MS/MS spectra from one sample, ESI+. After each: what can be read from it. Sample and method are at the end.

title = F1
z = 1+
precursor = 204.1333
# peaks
56.9644	6
57.0443	53 "C2H5N2+"
70.0645	9 "C4H8N+"
71.0485	100 "C4H7O+"
71.0597	81 "C3H7N2+"
84.9590	5
85.0277	10
88.0749	15 "C4H10NO+"
88.0861	8 "C3H10N3+"
99.0433	9
117.0537	15 "C5H9O3+ loss of C3H9N3"
134.0802	38 "C5H12NO3+ loss of C3H6N2"
158.1278	85 "C7H16N3O+ loss of CH2O2"
204.1333	87 "C8H18N3O3+ (precursor)"
Assignment: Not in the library, but it fragments like Symmetric dimethylarginine (CN=C(NC)NCCCC(N)C(=O)O) offset by +0.9840 = +O -HN. Formula C8H17N3O3, [M+H]+. The formula is firmer than the structure. Retention time: 3.4 min.

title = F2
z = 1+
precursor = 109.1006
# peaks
53.0382	83 "C4H5+ loss of C4H8"
55.0538	29 "C4H7+ loss of C4H6"
65.0380	20 "C5H5+ loss of C3H8"
67.0536	100 "C5H7+ loss of C3H6"
72.9364	67
79.0535	47 "C6H7+ loss of C2H6"
81.0328	34
81.0692	52 "C6H9+ loss of C2H4"
90.9469	19
91.0535	15
94.0406	35
95.0152	11
95.0483	15
109.1003	31 "C8H13+ (precursor)"
Assignment: Ion formula C8H13+; adduct and structure open. May be an in-source fragment. Retention time: 3.5 min.

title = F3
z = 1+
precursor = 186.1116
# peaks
55.0538	24 "C4H7+"
56.0489	5 "C3H6N+"
56.9644	12
58.0646	15 "C3H8N+"
71.0485	4 "C4H7O+"
82.0644	73 "C5H8N+"
84.0435	13 "C4H6NO+"
84.9589	23
95.0849	8 "C7H11+ loss of C2H5NO3"
126.0537	8 "C6H8NO2+ loss of C3H8O"
128.0696	100 "C6H10NO2+ loss of C3H6O"
158.0114	4
168.1015	5 "C9H14NO2+ loss of H2O"
186.1117	12 "C9H16NO3+ (precursor)"
Assignment: Ion formula C9H16NO3+; adduct and structure open. Retention time: 3.6 min.

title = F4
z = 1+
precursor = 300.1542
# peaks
95.0598	43 "C5H7N2+"
112.0863	16 "C5H10N3+"
150.1019	17 "C8H12N3+"
168.1124	100 "C8H14N3O+"
267.9990	3
284.0301	6
Assignment: C13H22N3O5+; most likely C13H21N3O5 as [M+H]+. No structure assigned. Retention time: 3.6 min.
Structure candidates for C13H21N3O5 [M+H]+, most likely first: CCC(=O)NCCc1cn(C2OC(CO)C(O)C2O)cn1 0.35; not listed 0.65

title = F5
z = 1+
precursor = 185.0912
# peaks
55.0174	10 "C3H3O+"
56.9643	9
61.0279	15 "C2H5O2+"
95.0595	25 "C5H7N2+ loss of C3H6O3"
107.0594	82 "C6H7N2+ loss of C2H6O3"
111.0542	22 "C5H7N2O+ loss of C3H6O2"
119.0594	34 "C7H7N2+ loss of CH6O3"
121.0750	93 "C7H9N2+ loss of CH2O2 + H2O"
123.0542	20 "C6H7N2O+ loss of C2H6O2"
131.0592	21 "C8H7N2+ loss of 3 H2O"
137.0701	11 "C7H9N2O+ loss of CH4O2"
149.0698	100 "C8H9N2O+ loss of 2 H2O"
167.0803	44 "C8H11N2O2+ loss of H2O"
185.0916	21 "C8H13N2O3+ (precursor)"
Assignment: C8H13N2O3+; most likely C8H12N2O3 as [M+H]+. No structure assigned. Retention time: 3.7 min.
Structure candidates for C8H12N2O3 [M+H]+, most likely first: 4-pyrazin-2-ylbutane-1,2,3-triol, OCC(O)C(O)Cc1cnccn1 0.49; 3-[3-(hydroxymethyl)pyrazin-2-yl]propane-1,2-diol, OCc1nccnc1CC(O)CO 0.04; not listed 0.47

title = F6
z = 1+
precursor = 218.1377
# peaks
55.9339	3
56.9644	10
60.0803	9 "C3H10N+"
67.0785	3
84.9589	11
85.0276	100 "C4H5O2+"
86.0959	4 "C5H12N+"
149.9588	3
169.9313	5
200.1269	5 "C10H18NO3+ loss of H2O"
218.1367	6 "C10H20NO4+ (precursor)"
Assignment: Ion formula C10H20NO4+; adduct and structure open. Retention time: 3.7 min.

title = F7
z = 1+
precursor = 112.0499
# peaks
52.0178	4
56.0490	2
67.0285	5 "C3H3N2+ loss of CH3NO"
68.0125	6 "C3H2NO+ loss of CH4N2"
69.0441	18 "C3H5N2+ loss of HNCO"
94.0391	9 "C4H4N3+ loss of H2O"
95.0231	60 "C4H3N2O+ loss of NH3"
112.0496	100 "C4H6N3O+ (precursor)"
Assignment: Neutral formula C4H5N3O ([M+H]+); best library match Cytosine, SMILES N=c1ccnc(O)[nH]1. Retention time: 3.7 min.

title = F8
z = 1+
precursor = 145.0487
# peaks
53.0381	39 "C4H5+ loss of C2H4O4"
55.0174	25 "C3H3O+ loss of C3H6O3"
56.9643	69
57.0330	21 "C3H5O+ loss of C3H4O3"
71.0485	57 "C4H7O+ loss of C2H2O3"
81.0327	15 "C5H5O+ loss of CH2O2 + H2O"
83.0120	52 "C4H3O2+ loss of C2H6O2"
84.9589	100
85.0276	17 "C4H5O2+ loss of C2H4O2"
99.0432	100 "C5H7O2+ loss of CH2O2"
102.9694	21
116.9651	18
127.0380	17 "C6H7O3+ loss of H2O"
130.9808	41
Assignment: Ion formula C6H9O4+; adduct and structure open. Retention time: 3.8 min.

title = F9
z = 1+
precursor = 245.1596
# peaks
70.0645	86 "C4H8N+"
71.0485	21 "C4H7O+"
71.0597	72 "C3H7N2+"
112.0746	23 "C6H10NO+"
114.0903	25 "C6H12NO+"
115.0856	59 "C5H11N2O+"
116.0696	62 "C5H10NO2+"
157.0962	40 "C7H13N2O2+ loss of C3H8N2O"
158.0801	100 "C7H12NO3+ loss of C3H9N3"
172.1068	22 "C7H14N3O2+ loss of C3H7NO"
175.1067	29 "C7H15N2O3+ loss of C3H6N2"
203.1487	19 "C8H19N4O2+ loss of C2H2O"
214.1178	22 "C9H16N3O3+ loss of CH5N"
245.1591	90 "C10H21N4O3+ (precursor)"
Assignment: C10H21N4O3+; most likely C10H20N4O3 as [M+H]+. No structure assigned. Retention time: 3.8 min.
Structure candidates for C10H20N4O3 [M+H]+, most likely first: CN=C(NC)NCCCC(NC(C)=O)C(=O)O (in silico) 0.21; not listed 0.79

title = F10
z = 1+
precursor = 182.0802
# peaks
55.9339	66
84.9588	11
90.9469	13
91.0534	66 "C7H7+ loss of C2H5NO3"
91.9546	52
95.0482	24 "C6H7O+ loss of C3H5NO2"
119.0482	51 "C8H7O+ loss of CH5NO2"
119.9495	21
123.0430	62 "C7H7O2+ loss of C2H5NO"
136.0746	100 "C8H10NO+ loss of CH2O2"
147.0430	14 "C9H7O2+ loss of H2O + NH3"
150.0256	13
165.0535	20 "C9H9O3+ loss of NH3"
168.0550	16
Assignment: Ion formula C9H12NO3+; adduct and structure open. Retention time: 3.8 min.
Structure candidates for C9H11NO3 [M+H]+, most likely first: Tyrosine, NC(Cc1ccc(O)cc1)C(=O)O 0.26; o-Tyrosine, NC(Cc1ccccc1O)C(=O)O 0.07; 3-Hydroxyphenylalanine, NC(Cc1cccc(O)c1)C(=O)O 0.05; not listed 0.62

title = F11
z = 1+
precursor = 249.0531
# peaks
56.9643	11
84.9590	45
95.0848	11 "C7H11+"
98.9745	15 "H3O4S+"
100.0207	81 "C4H6NS+"
116.0155	43 "C4H6NOS+"
144.0105	13 "C5H6NO2S+"
146.0261	31 "C5H8NO2S+"
147.0127	19
157.0423	12 "C6H9N2OS+ loss of C2H4O4"
162.0212	17 "C5H8NO3S+ loss of C3H5NO2"
203.0474	100 "C7H11N2O3S+ loss of CH2O2"
221.0324	16
239.0420	15
Assignment: C8H13N2O5S+; most likely C8H12N2O5S as [M+H]+. No structure assigned. Likely class: Carboxylic acids and derivatives. Retention time: 3.8 min.
Structure candidates for C8H12N2O5S [M+H]+, most likely first: CC1(C(=O)O)NC(C(=O)NCC(=O)O)CS1 (in silico) 0.17; O=C(O)CNC(=O)C1CSCC(C(=O)O)N1 (in silico) 0.03; not listed 0.80

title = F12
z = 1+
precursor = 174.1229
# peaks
56.9643	21
57.0442	58 "C2H5N2+"
69.0329	11 "C4H5O+"
71.0597	100 "C3H7N2+"
84.9589	14
86.0593	17 "C4H8NO+ loss of C3H8N2O"
87.0433	93 "C4H7O2+ loss of C3H9N3"
104.0696	19 "C4H10NO2+ loss of C3H6N2"
118.0645	8
125.0700	11 "C6H9N2O+ loss of CH7NO"
131.9812	8
145.9973	10
146.0590	17
174.1230	56 "C7H16N3O2+ (precursor)"
Assignment: C7H16N3O2+; most likely C7H15N3O2 as [M+H]+. No structure assigned. Likely class: Carboxylic acids and derivatives. Retention time: 3.8 min.
Structure candidates for C7H15N3O2 [M+H]+, most likely first: CN=C(NC)NCCCC(=O)O (in silico) 0.21; not listed 0.79

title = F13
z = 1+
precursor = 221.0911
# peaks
56.9643	12
67.0536	3
81.0690	4
84.9589	8
94.0643	5 "C6H8N+"
130.0641	77 "C9H8N+ loss of C2H5NO3"
132.0434	51 "C8H6NO+ loss of C3H7NO2"
148.0746	4 "C9H10NO+ loss of C2H3NO2"
157.0750	45 "C10H9N2+ loss of CH2O2 + H2O"
158.0589	100 "C10H8NO+ loss of CH5NO2"
175.0854	81 "C10H11N2O+ loss of CH2O2"
203.0802	8 "C11H11N2O2+ loss of H2O"
204.0641	4
221.0911	5 "C11H13N2O3+ (precursor)"
Assignment: C11H13N2O3+; most likely C11H12N2O3 as [M+H]+. No structure assigned. Retention time: 3.9 min.
Structure candidates for C11H12N2O3 [M+H]+, most likely first: Oxindolylalanine, NC(CC1C(=O)Nc2ccccc21)C(=O)O 0.48; O=C(O)C1CC2c3ccccc3NOC2N1 0.04; 2-(3-amino-2-oxo-3,4-dihydro-1H-quinolin-4-yl)acetic acid, NC1C(=O)Nc2ccccc2C1CC(=O)O 0.04; O=C(O)C1CC2(O)c3ccccc3NC2N1 0.03; not listed 0.41

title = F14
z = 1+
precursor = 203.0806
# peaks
130.0644	64 "C9H8N+ loss of C2H3NO2"
157.0753	100 "C10H9N2+ loss of CH2O2"
185.0703	6 "C11H9N2O+ loss of H2O"
203.0809	33 "C11H11N2O2+ (precursor)"
Assignment: Ion formula C11H11N2O2+; adduct and structure open. Retention time: 3.9 min.

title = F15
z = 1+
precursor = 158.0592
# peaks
56.0490	5
56.9643	5
70.0644	6
84.9588	6
98.0592	7
103.0534	14 "C8H7+ loss of C2HNO"
112.0748	6
112.1112	4
115.0532	5 "C9H7+ loss of HNCO"
129.9849	8
130.0641	100 "C9H8N+ loss of CO"
131.0675	10
144.0005	4
158.0590	35 "C10H8NO+ (precursor)"
Assignment: Ion formula C10H8NO+; adduct and structure open. May be an in-source fragment. Retention time: 3.9 min.

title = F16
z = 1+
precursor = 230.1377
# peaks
55.0173	10 "C3H3O+"
57.0329	10 "C3H5O+"
69.0692	9 "C5H9+"
70.0644	11 "C4H8N+"
73.0277	8 "C3H5O2+"
84.9589	12
85.0274	12 "C4H5O2+"
86.0956	37 "C5H12N+"
97.0273	10 "C5H5O2+"
98.0955	42 "C6H12N+"
128.1058	20 "C7H14NO+"
143.0885	10
212.1271	8 "C11H18NO3+ loss of H2O"
230.1371	100 "C11H20NO4+ (precursor)"
Assignment: Ion formula C11H20NO4+; adduct and structure open. Retention time: 4.0 min.

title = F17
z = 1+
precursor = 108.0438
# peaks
53.0381	45 "C4H5+ loss of C2HNO"
56.9644	1
57.9343	11
62.9991	2
67.0173	9 "C4H3O+ loss of C2H3N"
80.0487	41 "C5H6N+ loss of CO"
93.0566	3
96.0435	2
108.0435	100 "C6H6NO+ (precursor)"
Assignment: Ion formula C6H6NO+; adduct and structure open. Retention time: 4.0 min.

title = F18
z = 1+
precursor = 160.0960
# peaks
57.0330	7 "C3H5O+"
69.0329	20 "C4H5O+ loss of C3H9NO2"
70.0645	28 "C4H8N+ loss of C3H6O3"
86.0593	26 "C4H8NO+ loss of C3H6O2"
96.0801	10 "C6H10N+ loss of CH2O2 + H2O"
98.0592	100 "C5H8NO+ loss of C2H6O2"
114.0905	7 "C6H12NO+ loss of CH2O2"
117.0563	6
118.0643	25
124.0748	14 "C7H10NO+ loss of 2 H2O"
130.0641	8
132.0799	9
142.0854	51 "C7H12NO2+ loss of H2O"
160.0958	10 "C7H14NO3+ (precursor)"
Assignment: C7H14NO3+; most likely C7H13NO3 as [M+H]+. No structure assigned. Retention time: 4.0 min.
Structure candidates for C7H13NO3 [M+H]+, most likely first: 1-(2,3-dihydroxypropyl)pyrrolidin-2-one, O=C1CCCN1CC(O)CO (in silico) 0.15; 2-(2-hydroxypropyl)oxazinan-6-one, CC(O)CN1CCCC(=O)O1 0.07; not listed 0.78

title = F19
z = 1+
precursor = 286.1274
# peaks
60.0802	8 "C3H10N+"
84.9590	4
85.0276	100 "C4H5O2+"
125.0224	48 "C6H5O3+"
144.1011	5 "C7H14NO2+"
209.0435	44 "C10H9O5+ loss of C3H11NO"
227.0540	7 "C10H11O6+ loss of C3H9N"
269.9773	5
286.1279	15 "C13H20NO6+ (precursor)"
Assignment: Ion formula C13H20NO6+; adduct and structure open. Retention time: 4.1 min.

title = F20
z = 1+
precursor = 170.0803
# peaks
55.9339	16
68.0488	13 "C4H6N+"
80.0487	100 "C5H6N+ loss of C3H6O3"
81.0327	58 "C5H5O+ loss of C3H7NO2"
92.0486	45 "C6H6N+ loss of C2H6O3"
93.0564	85 "C6H7N+•"
96.0800	7 "C6H10N+ loss of C2H2O3"
101.9489	22
106.0642	12 "C7H8N+ loss of CH2O2 + H2O"
110.0595	6 "C6H8NO+ loss of C2H4O2"
119.9596	8
124.0746	42 "C7H10NO+ loss of CH2O2"
142.0850	6 "C7H12NO2+ loss of CO"
170.0798	23 "C8H12NO3+ (precursor)"
Assignment: Ion formula C8H12NO3+; adduct and structure open. Retention time: 4.1 min.
Structure candidates for C8H11NO3 [M+H]+, most likely first: pyridoxine, Cc1ncc(CO)c(CO)c1O 0.11; 2-hydroxy-1-[1-(2-hydroxyethyl)pyrrol-2-yl]ethanone, O=C(CO)c1cccn1CCO 0.06; 7-(hydroxymethyl)-2,3-dihydro-1H-pyrrolizine-1,2-diol, OCc1ccn2c1C(O)C(O)C2 0.04; not listed 0.79

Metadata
Sample origin: Homo sapiens
Mass spectrometer: Orbitrap Fusion Lumos
Extract: cold ethanol protein precipitation
Material: plasma (NIST SRM 1950)
Method: C18 HSS T3, positive mode
Title: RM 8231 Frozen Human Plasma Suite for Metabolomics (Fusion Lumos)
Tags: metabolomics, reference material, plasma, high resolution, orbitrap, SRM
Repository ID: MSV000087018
